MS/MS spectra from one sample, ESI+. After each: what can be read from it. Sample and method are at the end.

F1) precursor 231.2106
231.2104 100 "C17H27+ precursor"; 226.9549 14; 203.9374 11; 175.1483 10 "C13H19+"; 161.1327 33 "C12H17+"; 149.1323 25 "C11H17+"; 147.1167 26 "C11H15+"; 135.1169 13 "C10H15+"; 133.1011 26 "C10H13+"; 121.1016 8 "C9H13+"; 119.0859 25 "C9H11+"; 105.0698 14 "C8H9+"; 95.0857 15 "C7H11+"; 93.0700 15 "C7H9+"; 91.0541 14 "C7H7+"; 81.0702 15 "C6H9+"; 79.0544 12 "C6H7+"; 67.0546 11 "C5H7+"
ID: Ion formula C17H27+; adduct and structure open. Elutes at 6.6 min.

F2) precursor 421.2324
421.2326 100 "C18H39NaO7P+ precursor"; 408.7375 1; 321.1429 28 "C12H27NaO6P+"; 246.0902 1; 221.0554 15 "C6H15NaO5P+"; 203.0441 8 "C6H13NaO4P+"; 185.1581 1; 146.9818 40 "C2H5NaO4P+"; 95.0791 1; 90.8877 1; 59.0801 1
ID: Likely formula C18H39O7P ([M+Na]+, ion C18H39NaO7P+). Likely class: Organic phosphoric acids and derivatives. Elutes at 6.6 min.
Candidates for C18H39O7P [M+Na]+, with the chance of each: Tri(butoxyethyl)phosphate, CCCCOCCOP(=O)(OCCOCCCC)OCCOCCCC (0.17); none of these (0.83)

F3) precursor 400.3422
400.3421 34 "C23H46NO4+ precursor"; 341.2697 6 "C20H37O4+"; 144.1017 3; 85.0285 100 "C4H5O2+"; 60.0812 11 "C3H10N+"
ID: Ion formula C23H46NO4+; adduct and structure open. Likely class: Fatty Acyls. Elutes at 6.7 min.

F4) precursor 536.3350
365.2645 2; 364.2610 30 "C18H39NO4P+"; 266.2835 16 "C18H36N+"; 184.0736 3; 174.0845 3; 173.0809 100 "C8H13O4+"; 155.0106 3; 129.0545 12 "C6H9O3+"; 104.1068 4; 99.0441 47 "C5H7O2+"; 71.0494 34 "C4H7O+"
ID: Ion formula C26H51NO8P+; adduct and structure open. Likely class: Glycerophospholipids. Elutes at 6.7 min.

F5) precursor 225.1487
220.9055 69; 210.9216 37; 193.1223 54 "C12H17O2+"; 192.9118 57; 175.1479 12; 175.1119 33 "C12H15O+"; 174.9004 15; 157.1011 26 "C12H13+"; 147.1168 16 "C11H15+"; 111.0803 14 "C7H11O+"; 97.1010 14 "C7H13+"; 95.0855 14 "C7H11+"; 95.0493 43 "C6H7O+"; 91.0543 30 "C7H7+"; 83.0856 49 "C6H11+"; 81.0699 31 "C6H9+"; 81.0337 100 "C5H5O+"; 67.0545 14 "C5H7+"
ID: Likely formula C13H20O3 ([M+H]+, ion C13H21O3+). Elutes at 6.7 min.
Candidates for C13H20O3 [M+H]+, with the chance of each: methyl 8-(furan-2-yl)octanoate, COC(=O)CCCCCCCc1ccco1 (0.44); 1-(furan-2-yl)-6-methoxy-6-methylheptan-3-one, COC(C)(C)CCC(=O)CCc1ccco1 (0.04); none of these (0.52)

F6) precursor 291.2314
291.2319 100 "C19H31O2+ precursor"; 259.2048 24 "C18H27O+"; 217.1947 21 "C16H25+"; 175.1488 18 "C13H19+"; 163.1481 30 "C12H19+"; 161.1326 28 "C12H17+"; 149.1327 38 "C11H17+"; 147.1166 26 "C11H15+"; 135.1168 61 "C10H15+"; 133.1015 19 "C10H13+"; 121.1009 37 "C9H13+"; 119.0854 21 "C9H11+"; 107.0857 59 "C8H11+"; 95.0856 46 "C7H11+"; 93.0699 87 "C7H9+"; 81.0702 43 "C6H9+"; 79.0544 30 "C6H7+"; 67.0546 24 "C5H7+"
ID: Ion formula C19H31O2+; adduct and structure open. Likely class: Fatty Acyls. Elutes at 6.8 min.

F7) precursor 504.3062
504.3030 17 "C23H48NNaO7P+ precursor"; 462.2657 9; 461.2633 100 "C21H43NaO7P+"; 443.2528 27 "C21H41NaO6P+"; 381.2987 3 "C21H42NaO4+"; 341.3055 41 "C21H41O3+"; 309.2177 2; 195.0030 15 "C3H9NaO6P+"; 176.9922 3 "C3H7NaO5P+"; 145.9978 8 "C2H6NNaO3P+"; 120.9659 19; 109.1017 2; 101.1306 2; 95.0853 3; 86.0963 8; 85.1014 3; 71.0859 3; 57.0703 2
ID: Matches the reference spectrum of LPE 18:0: C23H48NO7P, ion [M+Na]+. Class: lysophosphatidylethanolamine. Elutes at 6.8 min.

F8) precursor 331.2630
331.2636 100 "C22H35O2+ precursor"; 313.2486 12; 308.8691 15; 285.8526 10; 261.1844 11 "C17H25O2+"; 215.1799 9 "C16H23+"; 189.7931 8; 145.1012 30 "C11H13+"; 133.1007 15 "C10H13+"; 131.0852 18 "C10H11+"; 119.0857 34 "C9H11+"; 117.0700 10 "C9H9+"; 105.0699 46 "C8H9+"; 100.0957 8; 91.0542 33 "C7H7+"; 81.0700 16 "C6H9+"; 69.0703 10 "C5H9+"; 67.0545 16 "C5H7+"
ID: Ion formula C22H35O2+; adduct and structure open. Elutes at 6.8 min.

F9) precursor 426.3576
426.3578 35 "C25H48NO4+ precursor"; 85.0285 100 "C4H5O2+"; 60.0813 11 "C3H10N+"
ID: Ion formula C25H48NO4+; adduct and structure open. Likely class: Fatty Acyls. Elutes at 6.9 min.

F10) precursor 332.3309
332.3309 100 "C23H42N+ precursor"; 291.8677 2; 282.2458 2; 240.2685 28 "C16H34N+"; 233.1700 2; 91.0542 64 "C7H7+"; 71.0858 2; 58.0656 20 "C3H8N+"
ID: Ion formula C23H42N+; adduct and structure open. Likely class: Benzene and substituted derivatives. Elutes at 6.9 min.

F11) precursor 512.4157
327.2013 25 "C14H31O8+"; 239.1486 2; 177.1122 17 "C8H17O4+"; 133.0859 64 "C6H13O3+"; 89.0598 100 "C4H9O2+"; 87.0441 3
ID: Likely formula C26H54O8 ([M+NH4]+, ion C26H58NO8+). Likely class: Organooxygen compounds. Elutes at 7.0 min.
Candidates for C26H54O8 [M+NH4]+, with the chance of each: Dodecylheptaglycol, CCCCCCCCCCCCOCCOCCOCCOCCOCCOCCOCCO (0.30); CCCCCCCCCCC(C)OCCOCCOCCOCCOCCOCCOCCO (in silico) (0.05); none of these (0.65)

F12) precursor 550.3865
550.3862 6 "C28H57NO7P+ precursor"; 532.3735 3; 184.0733 100 "C5H15NO4P+"; 124.9999 8 "C2H6O4P+"; 104.1070 83 "C5H14NO+"; 86.0965 20 "C5H12N+"; 60.0811 5 "C3H10N+"
ID: Level 3: LPC 20:1 | C28H56NO7P | [M+H]+. Elutes at 7.0 min.

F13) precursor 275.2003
275.2003 100 "C18H27O2+ precursor"; 257.1896 6 "C18H25O+"; 177.1273 5 "C12H17O+"; 163.1116 6 "C11H15O+"; 161.1327 4 "C12H17+"; 159.1171 5 "C12H15+"; 147.1167 10 "C11H15+"; 147.0808 3 "C10H11O+"; 145.1013 8 "C11H13+"; 133.1011 14 "C10H13+"; 131.0853 8 "C10H11+"; 121.0650 11 "C8H9O+"; 119.0853 8 "C9H11+"; 105.0699 15 "C8H9+"; 95.0854 5 "C7H11+"; 93.0700 4 "C7H9+"; 91.0540 7 "C7H7+"; 81.0700 6 "C6H9+"
ID: Ion formula C18H27O2+; adduct and structure open. Likely class: Fatty Acyls. Elutes at 7.0 min.

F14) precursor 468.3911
295.3185 5; 283.1747 42 "C12H27O7+"; 195.1229 2; 177.1120 12; 133.0858 60; 98.9842 2; 89.0597 100; 62.0604 6
ID: Likely formula C24H50O7 ([M+NH4]+, ion C24H54NO7+). Likely class: Organooxygen compounds. Elutes at 7.0 min.
Candidates for C24H50O7 [M+NH4]+, with the chance of each: Hexaethylene glycol monododecyl ether, CCCCCCCCCCCCOCCOCCOCCOCCOCCOCCO (0.15); CCCCCCCCCCC(C)OCCOCCOCCOCCOCCOCCO (in silico) (0.05); CCCCCCCC(CCCC)OCCOCCOCCOCCOCCOCCO (0.04); none of these (0.76)

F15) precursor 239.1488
210.9209 47; 192.9106 59; 181.0275 7; 174.9009 11; 133.0860 50 "C6H13O3+"; 124.9991 8; 95.0855 7 "C7H11+"; 89.0597 100 "C4H9O2+"; 81.0334 6 "C5H5O+"; 71.0084 6; 55.0186 6 "C3H3O+"; 52.9107 5
ID: Ion formula C10H23O6+; adduct and structure open. Likely class: Organooxygen compounds. Possibly formed in the source. Elutes at 7.0 min.

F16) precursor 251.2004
251.2000 33 "C16H27O2+ precursor"; 233.1902 22 "C16H25O+"; 155.1068 17 "C9H15O2+"; 141.1275 6 "C9H17O+"; 135.1167 11 "C10H15+"; 123.1174 5 "C9H15+"; 123.0807 6 "C8H11O+"; 121.1011 36 "C9H13+"; 113.0959 100 "C7H13O+"; 109.1011 20 "C8H13+"; 95.0853 36 "C7H11+"; 93.0699 8 "C7H9+"; 91.0546 6 "C7H7+"; 85.1012 72 "C6H13+"; 81.0701 24 "C6H9+"; 79.0543 6 "C6H7+"; 67.0545 8 "C5H7+"; 57.0704 11 "C4H9+"
ID: Ion formula C16H27O2+; adduct and structure open. Elutes at 7.1 min.

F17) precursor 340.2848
340.2849 100 "C20H38NO3+ precursor"; 298.2740 17 "C18H36NO2+"; 280.2632 12 "C18H34NO+"; 263.2367 6 "C18H31O+"; 245.2279 5; 133.1013 5 "C10H13+"; 119.0854 4 "C9H11+"; 109.1014 6 "C8H13+"; 97.1011 16 "C7H13+"; 95.0855 14 "C7H11+"; 83.0857 22 "C6H11+"; 81.0700 17 "C6H9+"; 71.0858 7 "C5H11+"; 69.0702 22 "C5H9+"; 67.0545 7 "C5H7+"; 60.0447 31 "C2H6NO+"; 57.0703 17 "C4H9+"; 55.0547 4 "C4H7+"
ID: Likely formula C20H37NO3 ([M+H]+, ion C20H38NO3+). Likely class: Fatty Acyls. Elutes at 7.3 min.

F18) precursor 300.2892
300.2899 12 "C18H38NO2+ precursor"; 283.2630 12 "C18H35O2+"; 235.8960 15; 235.8717 8; 231.8947 2; 95.0856 3 "C7H11+"; 85.1013 2 "C6H13+"; 71.9032 2; 71.0859 4 "C5H11+"; 67.0547 3 "C5H7+"; 62.0605 100 "C2H8NO+"; 57.0703 10 "C4H9+"
ID: C18H37NO2, seen as [M+H]+. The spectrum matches Palmitoylethanolamide, CCCCCCCCCCCCCCCC(=O)NCCO (MSI level 2). In shorthand, NAE 16:0. Branching and double-bond position are not determined by this spectrum. Compound class: Carboximidic acids and derivatives. Elutes at 7.3 min.

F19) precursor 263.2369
263.2367 100 "C18H31O+ precursor"; 245.2263 39 "C18H29+"; 163.1480 16 "C12H19+"; 161.1326 16 "C12H17+"; 147.1165 13 "C11H15+"; 135.1168 15 "C10H15+"; 133.1012 18 "C10H13+"; 123.1167 31 "C9H15+"; 121.1011 24 "C9H13+"; 109.1011 60 "C8H13+"; 107.0856 18 "C8H11+"; 95.0855 92 "C7H11+"; 93.0699 21 "C7H9+"; 83.0856 19 "C6H11+"; 81.0700 90 "C6H9+"; 69.0702 22 "C5H9+"; 67.0546 56 "C5H7+"; 57.0704 14 "C4H9+"
ID: Ion formula C18H31O+; adduct and structure open. Likely class: Fatty Acyls. Elutes at 7.3 min.

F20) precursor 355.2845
355.2845 28 "C21H39O4+ precursor"; 337.2738 45 "C21H37O3+"; 263.2366 61 "C18H31O+"; 245.2262 43 "C18H29+"; 149.1326 27 "C11H17+"; 133.1011 31 "C10H13+"; 123.1167 31 "C9H15+"; 121.1011 44 "C9H13+"; 109.1011 60 "C8H13+"; 107.0856 27 "C8H11+"; 97.1012 39 "C7H13+"; 95.0855 100 "C7H11+"; 93.0700 27 "C7H9+"; 83.0856 57 "C6H11+"; 81.0700 100 "C6H9+"; 69.0702 60 "C5H9+"; 67.0546 49 "C5H7+"; 55.0547 26 "C4H7+"
ID: Ion formula C21H39O4+; adduct and structure open. Elutes at 7.3 min.

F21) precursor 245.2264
245.2263 100 "C18H29+ precursor"; 175.1482 19 "C13H19+"; 163.1482 17 "C12H19+"; 161.1325 33 "C12H17+"; 149.1326 13 "C11H17+"; 147.1168 21 "C11H15+"; 135.1168 12 "C10H15+"; 133.1011 27 "C10H13+"; 121.1012 25 "C9H13+"; 119.0855 15 "C9H11+"; 109.1012 10 "C8H13+"; 107.0855 14 "C8H11+"; 105.0699 10 "C8H9+"; 95.0855 22 "C7H11+"; 93.0699 15 "C7H9+"; 91.0542 11 "C7H7+"; 81.0700 19 "C6H9+"; 67.0546 12 "C5H7+"
ID: Ion formula C18H29+; adduct and structure open. Elutes at 7.3 min.

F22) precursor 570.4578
371.2274 16 "C16H35O9+"; 327.2015 2; 283.1753 2; 221.1388 3; 177.1121 14 "C8H17O4+"; 133.0859 59 "C6H13O3+"; 89.0598 100 "C4H9O2+"; 87.0441 4
ID: Likely formula C29H60O9 ([M+NH4]+, ion C29H64NO9+). Likely class: Organooxygen compounds. Elutes at 7.4 min.
Candidates for C29H60O9 [M+NH4]+, with the chance of each: CCCCCCCCCCCC(C)OCCOCCOCCOCCOCCOCCOCCOCCO (0.26); CCCCCCCCCCCCCOCCOCCOCCOCCOCCOCCOCCOCCO (0.14); CCCCCCCCCCC(CC)OCCOCCOCCOCCOCCOCCOCCOCCO (in silico) (0.04); CCCCCCC(CCCCCC)OCCOCCOCCOCCOCCOCCOCCOCCO (in silico) (0.03); none of these (0.53)

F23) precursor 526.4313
341.3052 7; 328.2040 2; 327.2012 28 "C14H31O8+"; 283.1756 3; 239.1490 2; 221.1388 2; 177.1119 15; 134.0895 2; 133.0859 66; 106.0498 2; 89.0597 100; 88.0394 4; 87.0442 2
ID: Likely formula C27H56O8 ([M+NH4]+, ion C27H60NO8+). Likely class: Organooxygen compounds. Elutes at 7.4 min.
Candidates for C27H56O8 [M+NH4]+, with the chance of each: CCCCCCCCCCCCCOCCOCCOCCOCCOCCOCCOCCO (0.19); CCCCCCCCCCCC(C)OCCOCCOCCOCCOCCOCCOCCO (in silico) (0.10); none of these (0.71)

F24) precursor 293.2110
293.2111 100 "C18H29O3+ precursor"; 275.2002 38 "C18H27O2+"; 151.1117 19 "C10H15O+"; 137.0961 35 "C9H13O+"; 133.1011 20 "C10H13+"; 123.1166 24 "C9H15+"; 121.1012 24 "C9H13+"; 109.1012 55 "C8H13+"; 107.0855 22 "C8H11+"; 95.0855 89 "C7H11+"; 93.0699 34 "C7H9+"; 83.0855 17 "C6H11+"; 81.0701 94 "C6H9+"; 79.0545 22 "C6H7+"; 69.0702 19 "C5H9+"; 67.0546 62 "C5H7+"; 55.0547 20 "C4H7+"; 55.0184 18 "C3H3O+"
ID: Ion formula C18H29O3+; adduct and structure open. Likely class: Fatty Acyls. Elutes at 7.4 min.

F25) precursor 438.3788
393.2339 4; 337.2053 25; 319.1944 24; 240.1533 2; 239.1489 59 "C10H23O6+"; 195.1235 4 "C8H19O5+"; 177.1120 8; 151.0972 6 "C6H15O4+"; 133.0859 64; 89.0598 100; 71.0859 2; 71.0496 5 "C4H7O+"; 57.0705 4 "C4H9+"
ID: Likely formula C23H48O6 ([M+NH4]+, ion C23H52NO6+). Likely class: Organooxygen compounds. Elutes at 7.4 min.
Candidates for C23H48O6 [M+NH4]+, with the chance of each: 2-[2-[2-[2-(2-tridecoxyethoxy)ethoxy]ethoxy]ethoxy]ethanol, CCCCCCCCCCCCCOCCOCCOCCOCCOCCO (0.14); CCCCCCCCCCCC(C)OCCOCCOCCOCCOCCO (in silico) (0.09); CCCCCCCC(CCCCC)OCCOCCOCCOCCOCCO (0.03); none of these (0.74)

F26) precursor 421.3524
363.7623 5; 277.2175 6; 239.1489 30 "C10H23O6+"; 213.1084 5; 195.1223 7 "C8H19O5+"; 133.0857 41; 97.1016 5 "C7H13+"; 89.0597 100; 83.0856 5 "C6H11+"; 81.0702 5 "C6H9+"; 67.0547 5 "C5H7+"; 65.8904 4
ID: Likely formula C23H48O6 ([M+H]+, ion C23H49O6+). Likely class: Organooxygen compounds. Elutes at 7.4 min.
Candidates for C23H48O6 [M+H]+, with the chance of each: 2-[2-[2-[2-(2-tridecoxyethoxy)ethoxy]ethoxy]ethoxy]ethanol, CCCCCCCCCCCCCOCCOCCOCCOCCOCCO (0.16); CCCCCCCCCCCC(C)OCCOCCOCCOCCOCCO (in silico) (0.08); none of these (0.76)

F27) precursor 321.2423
321.2408 100 "C20H33O3+ precursor"; 288.2407 3; 275.2004 7 "C18H27O2+"; 219.1743 15 "C15H23O+"; 125.0965 4 "C8H13O+"; 123.0806 4 "C8H11O+"; 119.0860 4 "C9H11+"
ID: Ion formula C20H33O3+; adduct and structure open. Elutes at 7.5 min.
Candidates for C20H32O3 [M+H]+, with the chance of each: CC(C)=C1CCC(C)(OC(=O)C(C)(C)C)C2CCC(C)C2C1=O (0.10); ethyl 3,7,11-trimethyl-11-prop-2-ynoxydodeca-2,4-dienoate, C#CCOC(C)(C)CCCC(C)CC=CC(C)=CC(=O)OCC (0.03); C=C1CC23CC(C)(C)CC(OC(=O)C(C)(C)C)C2(C)CCC1O3 (0.03); none of these (0.84)

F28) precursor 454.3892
454.3886 46 "C27H52NO4+ precursor"; 189.8797 2; 143.0051 3; 115.0387 10 "C5H7O3+"; 97.1011 5 "C7H13+"; 95.0853 5 "C7H11+"; 89.0599 4; 87.0442 11 "C4H7O2+"; 85.1013 6 "C6H13+"; 85.0285 100 "C4H5O2+"; 83.0856 4; 71.0858 5 "C5H11+"; 68.9595 2; 60.0811 11 "C3H10N+"; 57.0704 10 "C4H9+"
ID: Ion formula C27H52NO4+; adduct and structure open. Likely class: Fatty Acyls. Elutes at 7.5 min.

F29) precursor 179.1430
179.1430 100 "C12H19O+ precursor"; 161.1326 23 "C12H17+"; 156.9694 48; 155.9747 59; 133.1012 25 "C10H13+"; 119.0856 33 "C9H11+"; 116.9718 49; 105.0700 23 "C8H9+"; 97.0647 30 "C6H9O+"; 95.0855 60 "C7H11+"; 93.0699 29 "C7H9+"; 91.0542 34 "C7H7+"; 83.0857 17 "C6H11+"; 83.0493 25 "C5H7O+"; 81.0701 68 "C6H9+"; 79.0544 44 "C6H7+"; 67.0546 59 "C5H7+"; 56.9653 18
ID: Ion formula C12H19O+; adduct and structure open. Elutes at 7.5 min.

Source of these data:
Source: Mus musculus
Acquired on: Q Exactive
Sample: extract: methanol-water (1:1); method: C18 reverse phase, positive ESI, Q Exactive; material: ovary; sex: female
Study: ABX 3D Mouse Plates 17-21
MassIVE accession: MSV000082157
